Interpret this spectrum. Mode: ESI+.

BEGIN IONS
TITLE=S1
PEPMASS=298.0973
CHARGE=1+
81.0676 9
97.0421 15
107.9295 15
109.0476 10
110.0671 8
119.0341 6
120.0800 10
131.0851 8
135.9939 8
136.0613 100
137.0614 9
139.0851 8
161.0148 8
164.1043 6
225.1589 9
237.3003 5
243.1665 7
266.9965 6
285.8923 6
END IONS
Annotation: Ion C11H16N5O3S+, likely [M+H]+ of C11H15N5O3S; structure open. (p = 0.93). Eluted at 121 s.
Fragment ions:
- m/z 119.0341 C5H3N4+
- m/z 120.0800 C8H10N+
- m/z 136.0613 C5H6N5+
Possible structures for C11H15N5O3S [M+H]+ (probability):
- 6% 5'-methylthioadenosine, CSCC1OC(n2cnc3c(N)ncnc32)C(O)C1O
- 6% CSC1C(O)C(CO)OC1n1cnc2c(N)ncnc21
- 3% 2-(6-aminopurin-9-yl)-5-(2-sulfanylethyl)oxolane-3,4-diol, Nc1ncnc2c1ncn2C1OC(CCS)C(O)C1O
- 85% not listed

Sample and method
Organism: Porites
Instrument: maXis
Study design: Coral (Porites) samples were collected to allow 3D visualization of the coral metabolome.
Sample: material: coral tissue
Dataset: 3D Coral Metabolomics
Keywords: coral
Accession: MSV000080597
